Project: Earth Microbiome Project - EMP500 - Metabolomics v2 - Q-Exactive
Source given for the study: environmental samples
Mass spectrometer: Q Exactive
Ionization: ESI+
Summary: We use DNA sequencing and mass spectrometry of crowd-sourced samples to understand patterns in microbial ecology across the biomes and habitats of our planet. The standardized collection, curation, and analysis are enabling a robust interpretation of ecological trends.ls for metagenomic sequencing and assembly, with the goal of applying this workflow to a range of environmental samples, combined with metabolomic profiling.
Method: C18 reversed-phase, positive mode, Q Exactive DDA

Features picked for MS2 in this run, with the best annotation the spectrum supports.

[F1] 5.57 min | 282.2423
{"msms": [[57.034, 15, "C3H5O+"], [61.029, 9, "C2H5O2+"], [69.034, 29, "C4H5O+"], [70.037, 10], [71.049, 21, "C4H7O+"], [71.086, 13, "C5H11+"], [83.049, 10, "C5H7O+"], [85.028, 10, "C4H5O2+"], [88.112, 100, "C5H14N+"], [91.039, 8], [107.085, 28, "C8H11+"], [108.089, 28], [112.047, 6], [135.080, 44, "C9H11O+"], [136.084, 56], [177.127, 10], [212.201, 6, "C13H26NO+ loss of C4H6O"], [282.243, 59, "C17H32NO2+ (precursor)"]]}
Interpretation: The ion is C17H32NO2+.

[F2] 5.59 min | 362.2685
{"msms": [[74.024, 33, "C2H4NO2+"], [81.034, 8, "C5H5O+"], [81.070, 11, "C6H9+"], [93.070, 9, "C7H9+"], [95.049, 9, "C6H7O+"], [95.086, 15, "C7H11+"], [107.086, 8, "C8H11+"], [121.065, 8, "C8H9O+"], [133.101, 8, "C10H13+"], [135.080, 100, "C9H11O+"], [142.086, 9, "C7H12NO2+"], [145.101, 9, "C11H13+"], [159.117, 9, "C12H15+"], [199.148, 13, "C15H19+"], [298.253, 22, "C21H32N+ loss of CH2O2 + H2O"], [316.263, 45, "C21H34NO+ loss of CH2O2"], [344.259, 20, "C22H34NO2+ loss of H2O"], [362.268, 61, "C22H36NO3+ (precursor)"]]}
Interpretation: The ion is C22H36NO3+.

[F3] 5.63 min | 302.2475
{"msms": [[55.055, 4, "C4H7+"], [57.070, 4], [69.070, 4], [83.086, 5, "C6H11+"], [95.085, 3], [97.101, 3], [105.070, 100, "C8H9+"], [109.101, 4], [122.096, 56, "C8H12N+"], [148.076, 8, "C9H10NO+"], [190.122, 3], [302.247, 50, "C20H32NO+ (precursor)"]]}
Interpretation: The ion is C20H32NO+. Class: Fatty Acyls.

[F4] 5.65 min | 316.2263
{"msms": [[71.049, 32, "C4H7O+"], [79.055, 6, "C6H7+"], [81.070, 5, "C6H9+"], [95.085, 6, "C7H11+"], [104.071, 9, "C4H10NO2+"], [105.070, 77, "C8H9+"], [107.085, 9, "C8H11+"], [122.096, 100, "C8H12N+"], [125.095, 5, "C8H13O+"], [149.132, 8, "C11H17+"], [159.117, 6, "C12H15+"], [167.143, 11, "C11H19O+"], [177.127, 14, "C12H17O+"], [195.138, 8, "C12H19O2+"], [256.264, 5], [271.242, 31], [298.218, 4], [316.228, 73, "C20H30NO2+ (precursor)"]]}
Interpretation: Best ion formula, uncertain: C20H30NO2+.

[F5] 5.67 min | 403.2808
{"msms": [[57.070, 4], [60.045, 13, "C2H6NO+"], [83.086, 3], [97.101, 5, "C7H13+"], [106.050, 32, "C3H8NO3+"], [114.091, 5, "C6H12NO+"], [116.034, 15, "C4H6NO3+"], [145.061, 100, "C5H9N2O3+"], [154.968, 4], [163.071, 7, "C5H11N2O4+"], [187.072, 4, "C7H11N2O4+"], [252.231, 16, "C16H30NO+"], [270.243, 18, "C16H32NO2+"], [298.237, 18, "C17H32NO3+"], [320.257, 7], [367.257, 9], [385.271, 26], [386.307, 7]]}
Interpretation: Likely formula C20H38N2O6 ([M+H]+, ion C20H39N2O6+). Class: Carboxylic acids and derivatives.
Chance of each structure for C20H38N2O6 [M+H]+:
  CC(C)CCCCCCCCCC(O)CC(=O)NCC(=O)NC(CO)C(=O)O (in silico): 0.12
  CCCCCCCCCCCCC(O)CC(=O)NCC(=O)NC(CO)C(=O)O (in silico): 0.06
  something else: 0.82

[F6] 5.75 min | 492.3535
{"msms": [[60.045, 77, "C2H6NO+"], [81.070, 17, "C6H9+"], [83.086, 13, "C6H11+"], [85.029, 11, "C4H5O2+"], [95.085, 28, "C7H11+"], [97.028, 11, "C5H5O2+"], [102.055, 13, "C4H8NO2+"], [109.101, 9, "C8H13+"], [254.284, 13, "C17H36N+"], [266.284, 10, "C18H36N+"], [284.295, 100, "C18H38NO+"], [302.304, 65, "C18H40NO2+"], [326.304, 24, "C20H40NO2+"], [344.315, 15, "C20H42NO3+"], [381.323, 44], [456.334, 10], [474.342, 23, "C25H48NO7+ loss of H2O"], [492.358, 47, "C25H50NO8+ (precursor)"]]}
Interpretation: Likely formula C25H49NO8 ([M+H]+, ion C25H50NO8+).

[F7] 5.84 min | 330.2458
{"msms": [[105.037, 27, "C4H9OS+"], [105.070, 4], [122.063, 18, "C4H12NOS+"], [266.248, 100, "C17H32NO+ loss of CH4OS"], [330.244, 15, "C18H36NO2S+ (precursor)"]]}
Interpretation: Ion C18H36NO2S+; neutral C18H35NO2S, RDBE 2; structure open.

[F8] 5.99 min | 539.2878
{"msms": [[57.070, 100, "C4H9+"], [71.086, 84, "C5H11+"], [73.029, 76, "C3H5O2+"], [81.070, 64, "C6H9+"], [83.086, 54, "C6H11+"], [85.029, 55, "C4H5O2+"], [85.101, 62, "C6H13+"], [95.086, 99, "C7H11+"], [97.101, 37, "C7H13+"], [99.044, 33, "C5H7O2+"], [109.028, 92, "C6H5O2+"], [109.101, 63, "C8H13+"], [111.044, 85, "C6H7O2+"], [127.039, 61, "C6H7O3+"], [132.995, 49, "C4H5O3S+"], [191.001, 62, "C6H7O5S+"], [239.237, 91, "C16H31O+"], [313.274, 70, "C19H37O3+"]]}
Interpretation: The ion is C25H47O10S+. This ion alone may not settle the call.

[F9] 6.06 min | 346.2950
{"msms": [[56.050, 14], [86.060, 13, "C4H8NO+"], [104.071, 100, "C4H10NO2+"], [122.081, 16, "C4H12NO3+"], [328.286, 9, "C19H38NO3+ loss of H2O"], [346.296, 13, "C19H40NO4+ (precursor)"]]}
Interpretation: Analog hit: GABA-C15:0 | CCCCCCCCCCCCCCC(=O)NCCCC(=O)O | [M+H]+ | delta +18.0106 | +H2O. Ion formula C19H40NO4+. The scaffold is a hypothesis.

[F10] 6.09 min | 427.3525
{"msms": [[69.070, 3, "C5H9+"], [70.065, 31, "C4H8N+"], [97.076, 4, "C5H9N2+"], [115.087, 100, "C5H11N2O+"], [116.071, 10, "C5H10NO2+"], [391.333, 4, "C24H43N2O2+ loss of 2 H2O"], [409.342, 6, "C24H45N2O3+ loss of H2O"], [427.355, 8, "C24H47N2O4+ (precursor)"]]}
Interpretation: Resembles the [M+H]+ spectrum of FA 16:1 amide of ornithine (m/z 369.3112); the precursor differs by +C3H6O. That gives C24H46N2O4 ([M+H]+). Treat the relationship as a lead only.

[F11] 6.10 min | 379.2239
{"msms": [[55.055, 5, "C4H7+"], [57.070, 15, "C4H9+"], [67.054, 8, "C5H7+"], [69.070, 16, "C5H9+"], [71.086, 12, "C5H11+"], [81.070, 23, "C6H9+"], [83.086, 11, "C6H11+"], [85.101, 7, "C6H13+"], [95.086, 20, "C7H11+"], [97.101, 10, "C7H13+"], [98.984, 27, "H4O4P+"], [109.101, 14, "C8H13+"], [111.117, 9, "C8H15+"], [123.117, 8, "C9H15+"], [125.132, 4], [137.132, 6, "C10H17+"], [151.148, 4], [155.010, 100, "C3H8O5P+"]]}
Interpretation: Best formula C18H35O6P as [M+H]+; not identified further.

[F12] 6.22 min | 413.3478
{"msms": [[57.070, 5, "C4H9+"], [60.056, 5], [70.065, 22, "C4H8N+"], [72.081, 6, "C4H10N+"], [81.070, 7, "C6H9+"], [84.081, 6], [89.060, 7], [95.085, 5, "C7H11+"], [112.087, 9, "C5H10N3+"], [115.086, 8, "C5H11N2O+"], [116.070, 16, "C5H10NO2+"], [158.092, 34, "C6H12N3O2+"], [175.119, 23, "C6H15N4O2+"], [218.032, 5], [354.300, 11, "C21H40NO3+ loss of CH5N3"], [396.324, 12], [401.212, 5], [413.349, 100, "C22H45N4O3+ (precursor)"]]}
Interpretation: Tentative: C16:0 N-Acyl Arginine (C22H44N4O3, [M+H]+), C(CCN=C(N)N)C(NC(=O)CCCCCCCCCCCCCCC)C(=O)O, or a close isomer. Chain, branch and double-bond positions are not determined.

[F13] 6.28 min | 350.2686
{"msms": [[86.097, 6, "C5H12N+"], [93.070, 4, "C7H9+"], [95.060, 13], [97.064, 4], [109.101, 3], [110.060, 6, "C6H8NO+"], [112.087, 7], [152.107, 3], [178.122, 5, "C11H16NO+"], [234.185, 4], [262.180, 7, "C16H24NO2+ loss of C5H12O"], [304.263, 6, "C20H34NO+ loss of CH2O2"], [309.149, 6], [314.248, 3], [332.258, 100, "C21H34NO2+ loss of H2O"], [350.271, 8, "C21H36NO3+ (precursor)"]]}
Interpretation: The ion is C21H36NO3+.
Chance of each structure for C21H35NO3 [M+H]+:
  Neovasipyridone A, CCC(=O)C1=CN(CC(C)CC)C(C(C)=CC(C)CC)C(C)(O)C1=O: 0.15
  something else: 0.85

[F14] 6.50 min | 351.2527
{"msms": [[71.086, 90], [81.070, 36, "C6H9+"], [91.054, 38, "C7H7+"], [93.070, 36, "C7H9+"], [99.080, 70, "C6H11O+"], [107.085, 41, "C8H11+"], [119.085, 34, "C9H11+"], [121.101, 34, "C9H13+"], [133.101, 100, "C10H13+"], [145.101, 34, "C11H13+"], [149.096, 39, "C10H13O+"], [163.112, 47, "C11H15O+"], [165.127, 94, "C11H17O+"], [191.143, 34, "C13H19O+"], [231.174, 50, "C16H23O+"], [297.221, 35, "C21H29O+ loss of 3 H2O"], [315.232, 92, "C21H31O2+ loss of 2 H2O"], [333.242, 40, "C21H33O3+ loss of H2O"]]}
Interpretation: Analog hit: Oxandrolone | CC12COC(=O)CC1CCC1C2CCC2(C)C1CCC2(C)O | [M+H]+ | delta +44.0262 | +C2H4O. So [M+H]+ of C21H34O4. The formula is firmer than the structure.

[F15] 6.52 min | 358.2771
{"msms": [[105.037, 36, "C4H9OS+"], [122.063, 23, "C4H12NOS+"], [294.279, 100, "C19H36NO+ loss of CH4OS"], [358.277, 5, "C20H40NO2S+ (precursor)"]]}
Interpretation: Best ion formula, uncertain: C20H40NO2S+.
Chance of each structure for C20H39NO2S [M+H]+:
  CCCCCCC=CCCCCCCCC(=O)NCCCS(C)=O (in silico): 0.12
  something else: 0.88

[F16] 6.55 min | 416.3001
{"msms": [[69.070, 7, "C5H9+"], [81.070, 4, "C6H9+"], [83.086, 4, "C6H11+"], [84.044, 43, "C4H6NO+"], [95.085, 4, "C7H11+"], [97.101, 6, "C7H13+"], [102.055, 37, "C4H8NO2+"], [121.101, 4, "C9H13+"], [130.050, 100, "C5H8NO3+"], [135.117, 4], [148.060, 90, "C5H10NO4+"], [398.290, 11, "C22H40NO5+ loss of H2O"]]}
Interpretation: Likely formula C22H41NO6 ([M+H]+, ion C22H42NO6+).
Chance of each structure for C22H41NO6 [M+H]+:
  CCCCCCCCCCCCCCC(O)CC(=O)NC(CCC(=O)O)C(=O)O (in silico): 0.19
  something else: 0.81

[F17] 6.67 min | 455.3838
{"msms": [[70.065, 28, "C4H8N+"], [115.087, 100, "C5H11N2O+"], [116.070, 10, "C5H10NO2+"], [419.363, 5, "C26H47N2O2+ loss of 2 H2O"], [437.374, 5, "C26H49N2O3+ loss of H2O"]]}
Interpretation: Likely formula C26H50N2O4 ([M+H]+, ion C26H51N2O4+).

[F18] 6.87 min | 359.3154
{"msms": [[55.055, 8, "C4H7+"], [57.034, 14, "C3H5O+"], [57.070, 100, "C4H9+"], [67.055, 20, "C5H7+"], [69.070, 20, "C5H9+"], [71.086, 86, "C5H11+"], [81.070, 36, "C6H9+"], [83.086, 32, "C6H11+"], [85.101, 54, "C6H13+"], [95.085, 76, "C7H11+"], [97.101, 42, "C7H13+"], [105.070, 15, "C8H9+"], [109.101, 35, "C8H13+"], [111.117, 17, "C8H15+"], [123.117, 16, "C9H15+"], [267.269, 11, "C18H35O+ loss of C3H8O3"], [341.305, 72, "C21H41O3+ loss of H2O"], [359.318, 9, "C21H43O4+ (precursor)"]]}
Interpretation: Likely formula C21H42O4 ([M+H]+, ion C21H43O4+).

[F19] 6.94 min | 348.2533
{"msms": [[57.070, 27, "C4H9+"], [85.065, 22, "C5H9O+"], [94.065, 20, "C6H8N+"], [178.123, 5, "C11H16NO+"], [228.175, 10, "C16H22N+"], [246.185, 100, "C16H24NO+"], [264.196, 9, "C16H26NO2+ loss of C5H8O"], [330.243, 12, "C21H32NO2+ loss of H2O"], [348.253, 12, "C21H34NO3+ (precursor)"]]}
Interpretation: The ion is C21H34NO3+.

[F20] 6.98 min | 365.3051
{"msms": [[55.055, 20, "C4H7+"], [57.034, 18, "C3H5O+"], [67.055, 33, "C5H7+"], [69.070, 33, "C5H9+"], [79.054, 10, "C6H7+"], [81.070, 53, "C6H9+"], [83.086, 32, "C6H11+"], [93.070, 15, "C7H9+"], [95.086, 60, "C7H11+"], [97.101, 23, "C7H13+"], [107.085, 13, "C8H11+"], [109.101, 31, "C8H13+"], [121.101, 18, "C9H13+"], [123.117, 13, "C9H15+"], [133.101, 10, "C10H13+"], [135.117, 11, "C10H15+"], [273.257, 10, "C20H33+ loss of C3H8O3"], [365.305, 100, "C23H41O3+ (precursor)"]]}
Interpretation: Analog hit: MG 18:1 | [M+H-H2O]+ | delta +26.0157 | +C2H2. Ion formula C23H41O3+. Most simply C2H2 more (two carbons and a double bond), position undetermined. The scaffold is a hypothesis.

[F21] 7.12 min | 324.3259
{"msms": [[57.070, 7, "C4H9+"], [62.060, 100, "C2H8NO+"], [67.055, 7, "C5H7+"], [69.070, 11, "C5H9+"], [71.086, 26, "C5H11+"], [81.070, 13, "C6H9+"], [83.086, 8, "C6H11+"], [88.112, 72, "C5H14N+"], [93.070, 4, "C7H9+"], [95.086, 15, "C7H11+"], [97.101, 7, "C7H13+"], [123.116, 7, "C9H15+"], [135.116, 5, "C10H15+"], [156.139, 6, "C9H18NO+"], [170.153, 5, "C10H20NO+"], [198.916, 4], [245.224, 4], [324.326, 94, "C21H42NO+ (precursor)"]]}
Interpretation: The ion is C21H42NO+. Class: Fatty Acyls.

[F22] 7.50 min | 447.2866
{"msms": [[67.055, 9, "C5H7+"], [69.070, 18, "C5H9+"], [81.070, 20, "C6H9+"], [83.086, 18, "C6H11+"], [93.070, 8, "C7H9+"], [95.086, 25, "C7H11+"], [97.101, 18, "C7H13+"], [98.984, 34], [109.101, 11, "C8H13+"], [111.117, 8, "C8H15+"], [121.101, 10, "C9H13+"], [135.117, 11, "C10H15+"], [149.132, 10, "C11H17+"], [155.010, 100], [275.273, 8, "C20H35+"], [293.283, 14, "C20H37O+"], [429.275, 17, "C28H38NaO2+ loss of H2O"], [447.287, 64, "C28H40NaO3+ (precursor)"]]}
Interpretation: The ion is C28H40NaO3+. This ion alone may not settle the call.

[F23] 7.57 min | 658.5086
{"msms": [[57.070, 38, "C4H9+"], [59.050, 100, "C3H7O+"], [69.070, 4], [71.086, 39, "C5H11+"], [73.065, 15, "C4H9O+"], [83.086, 4], [85.101, 29, "C6H13+"], [87.044, 5, "C4H7O2+"], [89.060, 63, "C4H9O2+"], [97.101, 5, "C7H13+"], [99.117, 4], [103.075, 98, "C5H11O2+"], [117.091, 12, "C6H13O2+"], [133.086, 16, "C6H13O3+"], [147.101, 30, "C7H15O3+"], [177.112, 9, "C8H17O4+"], [257.247, 5, "C16H33O2+"], [322.106, 3]]}
Interpretation: Likely formula C33H68O11 ([M+NH4]+, ion C33H72NO11+). Class: Organooxygen compounds.
Chance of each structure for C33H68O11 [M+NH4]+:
  CCCCCCCCCCCCOCCOCCOCCOCCOCCOCCOCCOCCOCCOCCOC: 0.50
  CCCCCCCCCCCCOCCOCCCOCCOCCOCCOCCOCCOCCOCCOCCO: 0.07
  CCCCCCCCCCCCOCCOCCOCCOCCOCCOCCOCCOCCOCCOCCCO: 0.03
  something else: 0.40

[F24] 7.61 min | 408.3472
{"msms": [[96.044, 4], [166.123, 25, "C10H16NO+"], [194.154, 3], [222.185, 5, "C14H24NO+"], [236.201, 5, "C15H26NO+"], [250.217, 4, "C16H28NO+"], [264.232, 3], [362.342, 100, "C24H44NO+ loss of CH2O2"], [390.337, 24, "C25H44NO2+ loss of H2O"]]}
Interpretation: Likely formula C25H45NO3 ([M+H]+, ion C25H46NO3+). Class: Prenol lipids.

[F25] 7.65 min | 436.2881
{"msms": [[57.070, 84, "C4H9+"], [81.070, 8, "C6H9+"], [85.065, 60, "C5H9O+"], [89.042, 36, "C4H9S+"], [95.085, 6, "C7H11+"], [98.984, 13], [105.070, 11, "C8H9+"], [108.080, 8, "C7H10N+"], [134.096, 5, "C9H12N+"], [155.010, 34], [156.013, 7], [182.100, 18, "C10H16NS+"], [250.162, 5, "C15H24NS+"], [316.210, 6, "C20H30NS+"], [334.220, 100, "C20H32NOS+"], [352.230, 97, "C20H34NO2S+ loss of C5H8O"], [418.278, 6, "C25H40NO2S+ loss of H2O"], [436.282, 18]]}
Interpretation: Best ion formula, uncertain: C25H42NO3S+.

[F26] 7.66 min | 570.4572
{"msms": [[57.070, 40, "C4H9+"], [59.050, 91, "C3H7O+"], [69.070, 3, "C5H9+"], [71.086, 32, "C5H11+"], [73.065, 11, "C4H9O+"], [85.101, 26, "C6H13+"], [87.044, 4, "C4H7O2+"], [89.060, 57, "C4H9O2+"], [97.101, 5, "C7H13+"], [99.117, 5, "C7H15+"], [103.075, 100, "C5H11O2+"], [111.117, 4, "C8H15+"], [117.091, 8, "C6H13O2+"], [133.086, 16, "C6H13O3+"], [147.101, 29, "C7H15O3+"], [177.112, 7, "C8H17O4+"], [257.247, 5, "C16H33O2+"], [570.458, 4, "C29H64NO9+ (precursor)"]]}
Interpretation: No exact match. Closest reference: Polidocanol, CCCCCCCCCCCCOCCOCCOCCOCCOCCOCCOCCOCCOCCO ([M+NH4]+ 600.4681), shifted by -30.0106 (-CH2O). So [M+NH4]+ of C29H60O9. The link is tentative.

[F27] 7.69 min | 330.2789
{"msms": [[69.070, 6, "C5H9+"], [83.086, 3], [105.070, 100, "C8H9+"], [122.096, 65, "C8H12N+"], [148.076, 6, "C9H10NO+"], [330.279, 57, "C22H36NO+ (precursor)"]]}
Interpretation: The ion is C22H36NO+.

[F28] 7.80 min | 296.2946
{"msms": [[57.070, 27, "C4H9+"], [69.070, 7, "C5H9+"], [71.086, 17, "C5H11+"], [74.097, 24, "C4H12N+"], [83.086, 5, "C6H11+"], [86.060, 3, "C4H8NO+"], [88.112, 33, "C5H14N+"], [97.101, 6, "C7H13+"], [109.101, 3, "C8H13+"], [114.091, 3, "C6H12NO+"], [121.101, 3, "C9H13+"], [135.117, 3, "C10H15+"], [142.123, 4, "C8H16NO+"], [156.138, 7, "C9H18NO+"], [170.153, 6, "C10H20NO+"], [184.169, 4, "C11H22NO+"], [198.185, 3, "C12H24NO+ loss of C7H14"], [296.294, 100, "C19H38NO+ (precursor)"]]}
Interpretation: The ion is C19H38NO+.

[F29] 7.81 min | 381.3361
{"msms": [[55.055, 19, "C4H7+"], [57.034, 16, "C3H5O+"], [57.070, 25, "C4H9+"], [67.055, 18, "C5H7+"], [69.070, 43, "C5H9+"], [71.086, 19, "C5H11+"], [81.070, 37, "C6H9+"], [83.086, 43, "C6H11+"], [93.070, 15, "C7H9+"], [95.085, 38, "C7H11+"], [97.101, 33, "C7H13+"], [107.085, 12, "C8H11+"], [109.101, 23, "C8H13+"], [111.117, 13, "C8H15+"], [121.101, 23, "C9H13+"], [135.117, 20, "C10H15+"], [149.132, 11, "C11H17+"], [381.338, 100, "C24H45O3+ (precursor)"]]}
Interpretation: The ion is C24H45O3+. Class: Fatty Acyls.
